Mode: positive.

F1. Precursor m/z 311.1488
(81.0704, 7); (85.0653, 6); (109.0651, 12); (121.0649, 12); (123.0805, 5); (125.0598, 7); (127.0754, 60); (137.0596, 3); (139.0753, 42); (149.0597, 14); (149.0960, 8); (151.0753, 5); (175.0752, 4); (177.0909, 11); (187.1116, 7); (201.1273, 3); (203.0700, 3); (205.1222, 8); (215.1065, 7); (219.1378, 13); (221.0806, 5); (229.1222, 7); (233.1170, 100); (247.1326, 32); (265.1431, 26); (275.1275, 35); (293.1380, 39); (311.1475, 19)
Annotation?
Ion C16H23O6+, likely [M+H]+ of C16H22O6; structure open. (p = 0.93). Retention time: 5.8 min.
Annotated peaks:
  311.1475 = precursor
  293.1380 = C16H21O5+ (H2O lost)
  275.1275 = C16H19O4+ (2 H2O lost)
  265.1431 = C15H21O4+ (CH2O2 lost)
  247.1326 = C15H19O3+ (CH2O2 + H2O lost)
  233.1170 = C14H17O3+ (C2H6O3 lost)
  229.1222 = C15H17O2+ (CH6O4 lost)
  221.0806 = C12H13O4+ (C4H10O2 lost)
  219.1378 = C14H19O2+ (C2H4O4 lost)
  215.1065 = C14H15O2+ (C2H8O4 lost)
  205.1222 = C13H17O2+
  187.1116 = C13H15O+
  177.0909 = C11H13O2+
  175.0752 = C11H11O2+
  151.0753 = C9H11O2+
  149.0597 = C9H9O2+
  139.0753 = C8H11O2+
  127.0754 = C7H11O2+
  125.0598 = C7H9O2+
  121.0649 = C8H9O+
  109.0651 = C7H9O+
  85.0653 = C5H9O+
  81.0704 = C6H9+

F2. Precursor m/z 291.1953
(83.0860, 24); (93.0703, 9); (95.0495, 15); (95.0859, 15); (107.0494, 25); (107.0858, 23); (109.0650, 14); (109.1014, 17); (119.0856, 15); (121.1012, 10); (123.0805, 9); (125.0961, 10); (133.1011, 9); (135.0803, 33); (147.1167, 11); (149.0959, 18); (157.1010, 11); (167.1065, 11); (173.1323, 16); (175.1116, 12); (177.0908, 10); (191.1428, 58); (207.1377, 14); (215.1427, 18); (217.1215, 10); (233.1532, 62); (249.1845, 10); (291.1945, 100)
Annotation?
Ion formula C18H27O3+; adduct and structure open. (p = 0.99). Retention time: 5.7 min.
Annotated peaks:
  291.1945 = precursor
  249.1845 = C16H25O2+ (C2H2O lost)
  233.1532 = C15H21O2+ (C3H6O lost)
  215.1427 = C15H19O+ (C3H8O2 lost)
  207.1377 = C13H19O2+ (C5H8O lost)
  191.1428 = C13H19O+
  177.0908 = C11H13O2+
  175.1116 = C12H15O+
  173.1323 = C13H17+
  167.1065 = C10H15O2+
  157.1010 = C12H13+
  147.1167 = C11H15+
  125.0961 = C8H13O+
  119.0856 = C9H11+
  109.1014 = C8H13+
  109.0650 = C7H9O+
  107.0858 = C8H11+
  107.0494 = C7H7O+
  95.0859 = C7H11+
  95.0495 = C6H7O+
  93.0703 = C7H9+
  83.0860 = C6H11+

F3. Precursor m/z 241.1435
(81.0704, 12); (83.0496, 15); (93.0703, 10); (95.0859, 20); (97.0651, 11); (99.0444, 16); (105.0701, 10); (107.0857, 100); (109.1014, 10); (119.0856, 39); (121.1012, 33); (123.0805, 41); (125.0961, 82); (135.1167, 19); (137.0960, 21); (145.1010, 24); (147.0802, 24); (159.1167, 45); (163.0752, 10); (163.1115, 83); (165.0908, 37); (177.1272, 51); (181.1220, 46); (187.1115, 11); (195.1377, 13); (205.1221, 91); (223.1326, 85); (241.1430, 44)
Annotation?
Ion C13H21O4+, likely [M+H]+ of C13H20O4; structure open. (p = 0.86). Retention time: 5.6 min.
Annotated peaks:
  241.1430 = precursor
  223.1326 = C13H19O3+ (H2O lost)
  205.1221 = C13H17O2+ (2 H2O lost)
  195.1377 = C12H19O2+ (CH2O2 lost)
  187.1115 = C13H15O+ (3 H2O lost)
  181.1220 = C11H17O2+ (C2H4O2 lost)
  177.1272 = C12H17O+ (CH2O2 + H2O lost)
  165.0908 = C10H13O2+ (C3H8O2 lost)
  163.1115 = C11H15O+ (C2H6O3 lost)
  163.0752 = C10H11O2+ (C3H10O2 lost)
  159.1167 = C12H15+ (CH6O4 lost)
  147.0802 = C10H11O+ (C3H10O3 lost)
  137.0960 = C9H13O+
  135.1167 = C10H15+
  125.0961 = C8H13O+
  119.0856 = C9H11+
  109.1014 = C8H13+
  107.0857 = C8H11+
  105.0701 = C8H9+
  99.0444 = C5H7O2+
  97.0651 = C6H9O+
  95.0859 = C7H11+
  93.0703 = C7H9+
  83.0496 = C5H7O+
  81.0704 = C6H9+

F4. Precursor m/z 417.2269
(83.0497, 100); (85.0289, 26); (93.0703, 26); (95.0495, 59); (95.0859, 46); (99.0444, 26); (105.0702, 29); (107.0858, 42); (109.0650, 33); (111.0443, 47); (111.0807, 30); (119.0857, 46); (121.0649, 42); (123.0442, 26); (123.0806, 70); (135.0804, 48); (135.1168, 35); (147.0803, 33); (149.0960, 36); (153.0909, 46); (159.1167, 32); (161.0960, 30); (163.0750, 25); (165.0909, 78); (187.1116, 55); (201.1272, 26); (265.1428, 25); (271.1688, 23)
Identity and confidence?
Ion C24H33O6+, likely [M+H]+ of C24H32O6; structure open. (p = 0.96). Retention time: 5.7 min.
Annotated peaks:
  271.1688 = C18H23O2+
  265.1428 = C15H21O4+
  201.1272 = C14H17O+
  187.1116 = C13H15O+
  165.0909 = C10H13O2+
  163.0750 = C10H11O2+
  161.0960 = C11H13O+
  159.1167 = C12H15+
  153.0909 = C9H13O2+
  147.0803 = C10H11O+
  135.1168 = C10H15+
  123.0442 = C7H7O2+
  121.0649 = C8H9O+
  119.0857 = C9H11+
  111.0807 = C7H11O+
  111.0443 = C6H7O2+
  109.0650 = C7H9O+
  107.0858 = C8H11+
  105.0702 = C8H9+
  99.0444 = C5H7O2+
  95.0859 = C7H11+
  95.0495 = C6H7O+
  93.0703 = C7H9+
  85.0289 = C4H5O2+
  83.0497 = C5H7O+

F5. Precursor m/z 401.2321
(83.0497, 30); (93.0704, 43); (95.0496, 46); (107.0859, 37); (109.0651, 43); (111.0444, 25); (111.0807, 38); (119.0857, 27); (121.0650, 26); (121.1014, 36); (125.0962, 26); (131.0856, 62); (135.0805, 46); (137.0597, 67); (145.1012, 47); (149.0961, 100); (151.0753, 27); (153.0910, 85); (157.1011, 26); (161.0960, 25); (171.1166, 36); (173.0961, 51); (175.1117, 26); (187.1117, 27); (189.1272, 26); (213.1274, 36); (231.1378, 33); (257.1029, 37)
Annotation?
Ion formula C24H33O5+; adduct and structure open. (p = 1.00). Retention time: 5.7 min.
Annotated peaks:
  231.1378 = C15H19O2+
  213.1274 = C15H17O+
  189.1272 = C13H17O+
  187.1117 = C13H15O+
  175.1117 = C12H15O+
  173.0961 = C12H13O+
  171.1166 = C13H15+
  161.0960 = C11H13O+
  157.1011 = C12H13+
  153.0910 = C9H13O2+
  151.0753 = C9H11O2+
  137.0597 = C8H9O2+
  131.0856 = C10H11+
  125.0962 = C8H13O+
  121.0650 = C8H9O+
  119.0857 = C9H11+
  111.0807 = C7H11O+
  111.0444 = C6H7O2+
  109.0651 = C7H9O+
  107.0859 = C8H11+
  95.0496 = C6H7O+
  93.0704 = C7H9+
  83.0497 = C5H7O+

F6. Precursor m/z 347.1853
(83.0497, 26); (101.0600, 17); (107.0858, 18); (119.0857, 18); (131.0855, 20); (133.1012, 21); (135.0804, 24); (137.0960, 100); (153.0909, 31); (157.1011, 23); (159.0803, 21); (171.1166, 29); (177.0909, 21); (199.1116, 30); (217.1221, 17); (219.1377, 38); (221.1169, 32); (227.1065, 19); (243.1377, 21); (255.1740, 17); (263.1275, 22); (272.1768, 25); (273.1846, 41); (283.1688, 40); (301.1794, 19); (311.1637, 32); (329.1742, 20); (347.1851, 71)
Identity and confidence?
Ion formula C20H27O5+; adduct and structure open. (p = 1.00). Retention time: 5.7 min.
Annotated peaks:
  347.1851 = precursor
  329.1742 = C20H25O4+ (H2O lost)
  311.1637 = C20H23O3+ (2 H2O lost)
  301.1794 = C19H25O3+ (CH2O2 lost)
  283.1688 = C19H23O2+ (CH2O2 + H2O lost)
  273.1846 = C18H25O2+ (C2H2O3 lost)
  272.1768 = C18H24O2+•
  263.1275 = C15H19O4+ (C5H8O lost)
  255.1740 = C18H23O+ (C2H4O4 lost)
  243.1377 = C16H19O2+
  227.1065 = C15H15O2+
  221.1169 = C13H17O3+
  219.1377 = C14H19O2+
  217.1221 = C14H17O2+
  199.1116 = C14H15O+
  177.0909 = C11H13O2+
  171.1166 = C13H15+
  159.0803 = C11H11O+
  157.1011 = C12H13+
  153.0909 = C9H13O2+
  137.0960 = C9H13O+
  131.0855 = C10H11+
  119.0857 = C9H11+
  107.0858 = C8H11+
  101.0600 = C5H9O2+
  83.0497 = C5H7O+

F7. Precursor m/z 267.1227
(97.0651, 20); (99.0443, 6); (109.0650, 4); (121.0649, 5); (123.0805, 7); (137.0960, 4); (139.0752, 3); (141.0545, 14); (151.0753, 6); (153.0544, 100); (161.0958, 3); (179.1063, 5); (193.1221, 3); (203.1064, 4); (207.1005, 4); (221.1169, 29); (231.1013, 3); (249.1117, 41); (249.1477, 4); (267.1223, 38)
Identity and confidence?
Ion formula C14H19O5+; adduct and structure open. (p = 1.00). Retention time: 5.7 min.
Annotated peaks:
  267.1223 = precursor
  249.1117 = C14H17O4+ (H2O lost)
  221.1169 = C13H17O3+ (CH2O2 lost)
  179.1063 = C11H15O2+ (C3H4O3 lost)
  153.0544 = C8H9O3+
  151.0753 = C9H11O2+
  141.0545 = C7H9O3+
  137.0960 = C9H13O+
  121.0649 = C8H9O+
  99.0443 = C5H7O2+
  97.0651 = C6H9O+

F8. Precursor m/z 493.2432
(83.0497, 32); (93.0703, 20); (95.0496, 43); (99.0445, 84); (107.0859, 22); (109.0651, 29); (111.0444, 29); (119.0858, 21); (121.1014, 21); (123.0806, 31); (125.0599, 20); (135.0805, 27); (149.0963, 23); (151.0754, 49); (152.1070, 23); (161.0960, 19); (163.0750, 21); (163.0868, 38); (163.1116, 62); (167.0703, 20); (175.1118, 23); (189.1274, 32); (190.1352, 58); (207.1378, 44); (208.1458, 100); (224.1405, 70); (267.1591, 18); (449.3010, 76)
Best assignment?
Ion formula C26H37O9+; adduct and structure open. (p = 0.92). Retention time: 5.6 min.
Annotated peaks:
  267.1591 = C15H23O4+
  224.1405 = C13H20O3+•
  208.1458 = C13H20O2+•
  207.1378 = C13H19O2+
  190.1352 = C13H18O+•
  189.1274 = C13H17O+
  175.1118 = C12H15O+
  167.0703 = C9H11O3+
  163.1116 = C11H15O+
  163.0750 = C10H11O2+
  161.0960 = C11H13O+
  151.0754 = C9H11O2+
  125.0599 = C7H9O2+
  119.0858 = C9H11+
  111.0444 = C6H7O2+
  109.0651 = C7H9O+
  107.0859 = C8H11+
  99.0445 = C5H7O2+
  95.0496 = C6H7O+
  93.0703 = C7H9+
  83.0497 = C5H7O+

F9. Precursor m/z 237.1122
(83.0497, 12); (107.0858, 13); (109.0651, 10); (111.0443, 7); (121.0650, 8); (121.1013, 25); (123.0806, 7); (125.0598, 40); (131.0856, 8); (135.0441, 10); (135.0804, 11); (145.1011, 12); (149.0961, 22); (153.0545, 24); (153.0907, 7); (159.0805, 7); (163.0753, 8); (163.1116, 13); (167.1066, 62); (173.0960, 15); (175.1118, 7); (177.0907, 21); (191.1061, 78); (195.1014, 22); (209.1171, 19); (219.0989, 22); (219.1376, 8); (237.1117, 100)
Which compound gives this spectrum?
Ion formula C13H17O4+; adduct and structure open. (p = 1.00). Retention time: 5.8 min.
Annotated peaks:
  237.1117 = precursor
  209.1171 = C12H17O3+ (CO lost)
  195.1014 = C11H15O3+ (C2H2O lost)
  191.1061 = C12H15O2+ (CH2O2 lost)
  177.0907 = C11H13O2+ (C2H4O2 lost)
  175.1118 = C12H15O+ (CH2O3 lost)
  173.0960 = C12H13O+ (CH2O2 + H2O lost)
  167.1066 = C10H15O2+ (C3H2O2 lost)
  163.1116 = C11H15O+ (C2H2O3 lost)
  163.0753 = C10H11O2+ (C3H6O2 lost)
  159.0805 = C11H11O+ (C2H6O3 lost)
  153.0907 = C9H13O2+ (C4H4O2 lost)
  153.0545 = C8H9O3+ (C5H8O lost)
  135.0441 = C8H7O2+
  131.0856 = C10H11+
  125.0598 = C7H9O2+
  121.0650 = C8H9O+
  111.0443 = C6H7O2+
  109.0651 = C7H9O+
  107.0858 = C8H11+
  83.0497 = C5H7O+

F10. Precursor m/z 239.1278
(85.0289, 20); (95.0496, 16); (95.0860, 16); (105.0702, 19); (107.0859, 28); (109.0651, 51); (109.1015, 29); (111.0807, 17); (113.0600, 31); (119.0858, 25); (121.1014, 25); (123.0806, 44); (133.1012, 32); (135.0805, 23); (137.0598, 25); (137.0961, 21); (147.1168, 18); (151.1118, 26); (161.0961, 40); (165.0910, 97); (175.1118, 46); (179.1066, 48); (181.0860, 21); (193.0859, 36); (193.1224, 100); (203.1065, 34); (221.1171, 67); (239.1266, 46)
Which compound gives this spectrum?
Ion C13H19O4+, likely [M+H]+ of C13H18O4; structure open. (p = 0.86). Retention time: 5.7 min.
Annotated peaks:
  239.1266 = precursor
  221.1171 = C13H17O3+ (H2O lost)
  203.1065 = C13H15O2+ (2 H2O lost)
  193.1224 = C12H17O2+ (CH2O2 lost)
  193.0859 = C11H13O3+ (C2H6O lost)
  181.0860 = C10H13O3+ (C3H6O lost)
  179.1066 = C11H15O2+ (C2H4O2 lost)
  175.1118 = C12H15O+ (CH2O2 + H2O lost)
  165.0910 = C10H13O2+ (C3H6O2 lost)
  161.0961 = C11H13O+ (C2H6O3 lost)
  151.1118 = C10H15O+ (C3H4O3 lost)
  147.1168 = C11H15+ (C2H4O4 lost)
  137.0961 = C9H13O+
  137.0598 = C8H9O2+
  119.0858 = C9H11+
  113.0600 = C6H9O2+
  111.0807 = C7H11O+
  109.1015 = C8H13+
  109.0651 = C7H9O+
  107.0859 = C8H11+
  105.0702 = C8H9+
  95.0860 = C7H11+
  95.0496 = C6H7O+
  85.0289 = C4H5O2+

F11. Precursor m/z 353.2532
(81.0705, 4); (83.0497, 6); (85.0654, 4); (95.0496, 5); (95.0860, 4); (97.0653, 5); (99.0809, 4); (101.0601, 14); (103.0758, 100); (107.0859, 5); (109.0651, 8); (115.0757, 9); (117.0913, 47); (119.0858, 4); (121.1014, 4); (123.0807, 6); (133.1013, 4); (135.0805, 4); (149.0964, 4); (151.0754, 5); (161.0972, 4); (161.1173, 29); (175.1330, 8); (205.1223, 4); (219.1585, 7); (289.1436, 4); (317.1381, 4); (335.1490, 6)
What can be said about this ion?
Ion C17H37O7+, likely [M+H]+ of C17H36O7; structure open. (p = 0.95). Retention time: 5.7 min.
Annotated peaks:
  219.1585 = C11H23O4+
  175.1330 = C9H19O3+
  161.1173 = C8H17O3+
  151.0754 = C9H11O2+
  117.0913 = C6H13O2+
  115.0757 = C6H11O2+
  109.0651 = C7H9O+
  107.0859 = C8H11+
  103.0758 = C5H11O2+
  101.0601 = C5H9O2+
  99.0809 = C6H11O+
  97.0653 = C6H9O+
  95.0860 = C7H11+
  95.0496 = C6H7O+
  83.0497 = C5H7O+

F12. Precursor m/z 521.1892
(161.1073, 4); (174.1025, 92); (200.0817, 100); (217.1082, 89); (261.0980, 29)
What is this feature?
Unknown. Retention time: 5.8 min.

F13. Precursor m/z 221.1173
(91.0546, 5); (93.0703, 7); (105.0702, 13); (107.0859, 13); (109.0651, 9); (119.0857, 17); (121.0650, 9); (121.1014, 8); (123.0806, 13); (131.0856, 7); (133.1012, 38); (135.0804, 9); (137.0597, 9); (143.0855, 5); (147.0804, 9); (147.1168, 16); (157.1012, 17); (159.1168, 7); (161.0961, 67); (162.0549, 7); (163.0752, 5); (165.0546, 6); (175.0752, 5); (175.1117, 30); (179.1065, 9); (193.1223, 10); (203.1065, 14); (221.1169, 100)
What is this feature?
Ion formula C13H17O3+; adduct and structure open. (p = 1.00) May be an in-source fragment of F7. Retention time: 5.7 min.
Annotated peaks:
  221.1169 = precursor
  203.1065 = C13H15O2+ (H2O lost)
  193.1223 = C12H17O2+ (CO lost)
  179.1065 = C11H15O2+ (C2H2O lost)
  175.1117 = C12H15O+ (CH2O2 lost)
  175.0752 = C11H11O2+ (C2H6O lost)
  165.0546 = C9H9O3+ (C4H8 lost)
  163.0752 = C10H11O2+ (C3H6O lost)
  161.0961 = C11H13O+ (C2H4O2 lost)
  159.1168 = C12H15+ (CH2O3 lost)
  157.1012 = C12H13+ (CH2O2 + H2O lost)
  147.1168 = C11H15+ (C2H2O3 lost)
  147.0804 = C10H11O+ (C3H6O2 lost)
  143.0855 = C11H11+ (C2H6O3 lost)
  137.0597 = C8H9O2+ (C5H8O lost)
  131.0856 = C10H11+ (C3H6O3 lost)
  121.0650 = C8H9O+
  119.0857 = C9H11+
  109.0651 = C7H9O+
  107.0859 = C8H11+
  105.0702 = C8H9+
  93.0703 = C7H9+
  91.0546 = C7H7+

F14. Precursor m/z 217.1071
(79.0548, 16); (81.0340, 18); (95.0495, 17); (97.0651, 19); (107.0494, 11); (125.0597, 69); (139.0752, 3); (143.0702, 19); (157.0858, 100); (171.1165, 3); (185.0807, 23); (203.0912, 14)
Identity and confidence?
Ion C10H17O5+, likely [M+H]+ of C10H16O5; structure open. (p = 0.97). Retention time: 5.6 min.
Annotated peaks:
  203.0912 = C9H15O5+ (CH2 lost)
  185.0807 = C9H13O4+ (CH4O lost)
  157.0858 = C8H13O3+ (C2H4O2 lost)
  143.0702 = C7H11O3+ (C3H6O2 lost)
  125.0597 = C7H9O2+ (C3H8O3 lost)
  107.0494 = C7H7O+
  97.0651 = C6H9O+
  95.0495 = C6H7O+
  81.0340 = C5H5O+
  79.0548 = C6H7+

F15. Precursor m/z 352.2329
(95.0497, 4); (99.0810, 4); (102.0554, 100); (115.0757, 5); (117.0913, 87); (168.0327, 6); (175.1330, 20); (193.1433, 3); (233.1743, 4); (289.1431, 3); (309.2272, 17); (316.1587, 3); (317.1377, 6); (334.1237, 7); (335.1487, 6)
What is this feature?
Ion C16H34NO7+, likely [M+H]+ of C16H33NO7; structure open. Likely class: Carboxylic acids and derivatives. (p = 0.92). Retention time: 5.7 min.
Annotated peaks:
  309.2272 = C15H33O6+ (HNCO lost)
  175.1330 = C9H19O3+
  117.0913 = C6H13O2+
  115.0757 = C6H11O2+
  102.0554 = C4H8NO2+

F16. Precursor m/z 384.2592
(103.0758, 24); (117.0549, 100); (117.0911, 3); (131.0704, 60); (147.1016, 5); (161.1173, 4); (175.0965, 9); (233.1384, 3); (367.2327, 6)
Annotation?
Ion C17H38NO8+, likely [M+NH4]+ of C17H34O8; structure open. Likely class: Carboxylic acids and derivatives. (p = 0.99). Retention time: 5.8 min.
Annotated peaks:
  367.2327 = C17H35O8+ (NH3 lost)
  175.0965 = C8H15O4+
  147.1016 = C7H15O3+
  131.0704 = C6H11O3+
  117.0549 = C5H9O3+
  103.0758 = C5H11O2+

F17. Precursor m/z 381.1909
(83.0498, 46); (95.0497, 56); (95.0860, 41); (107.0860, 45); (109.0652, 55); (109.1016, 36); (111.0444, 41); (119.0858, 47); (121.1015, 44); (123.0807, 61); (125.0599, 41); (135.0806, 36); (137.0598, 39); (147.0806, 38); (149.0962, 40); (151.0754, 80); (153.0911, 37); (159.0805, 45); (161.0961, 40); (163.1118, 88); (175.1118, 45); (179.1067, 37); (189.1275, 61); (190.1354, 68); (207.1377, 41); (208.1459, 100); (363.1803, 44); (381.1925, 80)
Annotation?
Ion C20H29O7+, likely [M+H]+ of C20H28O7; structure open. (p = 0.92). Retention time: 5.8 min.
Annotated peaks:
  381.1925 = precursor
  363.1803 = C20H27O6+ (H2O lost)
  208.1459 = C13H20O2+•
  207.1377 = C13H19O2+
  190.1354 = C13H18O+•
  189.1275 = C13H17O+
  179.1067 = C11H15O2+
  175.1118 = C12H15O+
  163.1118 = C11H15O+
  161.0961 = C11H13O+
  159.0805 = C11H11O+
  153.0911 = C9H13O2+
  151.0754 = C9H11O2+
  147.0806 = C10H11O+
  137.0598 = C8H9O2+
  125.0599 = C7H9O2+
  119.0858 = C9H11+
  111.0444 = C6H7O2+
  109.1016 = C8H13+
  109.0652 = C7H9O+
  107.0860 = C8H11+
  95.0860 = C7H11+
  95.0497 = C6H7O+
  83.0498 = C5H7O+

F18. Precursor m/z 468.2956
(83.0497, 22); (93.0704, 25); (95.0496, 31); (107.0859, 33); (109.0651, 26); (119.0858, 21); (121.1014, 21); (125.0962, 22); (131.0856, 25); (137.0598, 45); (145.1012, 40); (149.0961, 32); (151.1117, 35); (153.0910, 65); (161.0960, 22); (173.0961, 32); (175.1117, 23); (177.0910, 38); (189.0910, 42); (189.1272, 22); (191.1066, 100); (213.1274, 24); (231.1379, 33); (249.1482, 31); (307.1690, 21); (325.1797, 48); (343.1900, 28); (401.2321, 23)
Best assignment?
Ion C25H42NO7+, likely [M+NH4]+ of C25H38O7; structure open. (p = 0.98). Retention time: 5.7 min.
Annotated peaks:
  401.2321 = C24H33O5+ (CH9NO2 lost)
  249.1482 = C15H21O3+
  231.1379 = C15H19O2+
  213.1274 = C15H17O+
  191.1066 = C12H15O2+
  189.1272 = C13H17O+
  189.0910 = C12H13O2+
  177.0910 = C11H13O2+
  175.1117 = C12H15O+
  173.0961 = C12H13O+
  161.0960 = C11H13O+
  153.0910 = C9H13O2+
  151.1117 = C10H15O+
  137.0598 = C8H9O2+
  131.0856 = C10H11+
  125.0962 = C8H13O+
  119.0858 = C9H11+
  109.0651 = C7H9O+
  107.0859 = C8H11+
  95.0496 = C6H7O+
  93.0704 = C7H9+
  83.0497 = C5H7O+

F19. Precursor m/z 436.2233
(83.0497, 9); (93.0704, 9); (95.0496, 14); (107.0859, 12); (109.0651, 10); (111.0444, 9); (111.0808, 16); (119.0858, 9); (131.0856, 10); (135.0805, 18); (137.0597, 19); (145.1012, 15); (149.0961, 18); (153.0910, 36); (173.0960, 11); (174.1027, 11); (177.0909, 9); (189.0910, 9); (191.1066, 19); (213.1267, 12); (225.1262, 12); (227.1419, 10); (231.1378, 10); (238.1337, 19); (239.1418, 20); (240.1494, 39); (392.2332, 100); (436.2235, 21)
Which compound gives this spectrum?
Formula only (level 4): C25H29N3O4, [M+H]+. Retention time: 5.6 min.
Annotated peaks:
  436.2235 = precursor
  392.2332 = C24H30N3O2+ (CO2 lost)
  240.1494 = C15H18N3+
  239.1418 = C15H17N3+•
  238.1337 = C15H16N3+
  231.1378 = C15H19O2+
  225.1262 = C14H15N3+•
  191.1066 = C12H15O2+
  189.0910 = C12H13O2+
  177.0909 = C11H13O2+
  174.1027 = C10H12N3+
  173.0960 = C12H13O+
  153.0910 = C9H13O2+
  137.0597 = C8H9O2+
  131.0856 = C10H11+
  119.0858 = C9H11+
  111.0808 = C7H11O+
  111.0444 = C6H7O2+
  109.0651 = C7H9O+
  107.0859 = C8H11+
  95.0496 = C6H7O+
  93.0704 = C7H9+
  83.0497 = C5H7O+

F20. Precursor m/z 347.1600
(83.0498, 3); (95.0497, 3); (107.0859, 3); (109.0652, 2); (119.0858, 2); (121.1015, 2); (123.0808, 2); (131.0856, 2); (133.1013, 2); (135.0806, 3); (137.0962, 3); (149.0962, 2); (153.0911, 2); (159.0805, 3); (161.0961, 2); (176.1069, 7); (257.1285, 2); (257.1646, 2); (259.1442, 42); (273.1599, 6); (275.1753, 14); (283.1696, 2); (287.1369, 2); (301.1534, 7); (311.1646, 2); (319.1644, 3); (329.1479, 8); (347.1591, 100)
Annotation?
Ion C18H23N2O5+, likely [M+H]+ of C18H22N2O5; structure open. (p = 0.82). Retention time: 5.8 min.
Annotated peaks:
  347.1591 = precursor
  275.1753 = C16H23N2O2+ (C2O3 lost)
  273.1599 = C16H21N2O2+ (C2H2O3 lost)
  259.1442 = C15H19N2O2+ (C3H4O3 lost)
  257.1646 = C16H21N2O+ (C2H2O4 lost)
  257.1285 = C15H17N2O2+ (C3H6O3 lost)
  176.1069 = C11H14NO+
  161.0961 = C11H13O+
  159.0805 = C11H11O+
  153.0911 = C9H13O2+
  137.0962 = C9H13O+
  131.0856 = C10H11+
  119.0858 = C9H11+
  109.0652 = C7H9O+
  107.0859 = C8H11+
  95.0497 = C6H7O+
  83.0498 = C5H7O+

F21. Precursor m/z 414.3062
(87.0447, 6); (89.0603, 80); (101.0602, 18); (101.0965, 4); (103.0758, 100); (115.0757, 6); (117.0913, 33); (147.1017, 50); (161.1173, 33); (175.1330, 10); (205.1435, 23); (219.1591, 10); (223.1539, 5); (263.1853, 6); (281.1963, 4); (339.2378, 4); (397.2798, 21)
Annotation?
Ion C19H44NO8+, likely [M+NH4]+ of C19H40O8; structure open. Likely class: Organooxygen compounds. (p = 0.93). Retention time: 5.8 min.
Annotated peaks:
  397.2798 = C19H41O8+ (NH3 lost)
  223.1539 = C10H23O5+
  219.1591 = C11H23O4+
  205.1435 = C10H21O4+
  175.1330 = C9H19O3+
  161.1173 = C8H17O3+
  147.1017 = C7H15O3+
  117.0913 = C6H13O2+
  115.0757 = C6H11O2+
  103.0758 = C5H11O2+
  101.0602 = C5H9O2+
  89.0603 = C4H9O2+
  87.0447 = C4H7O2+

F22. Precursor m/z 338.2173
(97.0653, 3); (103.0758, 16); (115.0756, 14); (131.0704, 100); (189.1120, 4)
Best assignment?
Ion C15H32NO7+, likely [M+NH4]+ of C15H28O7; structure open. (p = 0.93). Retention time: 5.7 min.
Annotated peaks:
  131.0704 = C6H11O3+
  115.0756 = C6H11O2+
  103.0758 = C5H11O2+

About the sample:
Species named by the depositors: Bacillariophyta
MS platform: Q Exactive
Preparation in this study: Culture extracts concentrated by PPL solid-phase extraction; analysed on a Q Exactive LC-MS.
Extract: PPL solid-phase extraction
Study: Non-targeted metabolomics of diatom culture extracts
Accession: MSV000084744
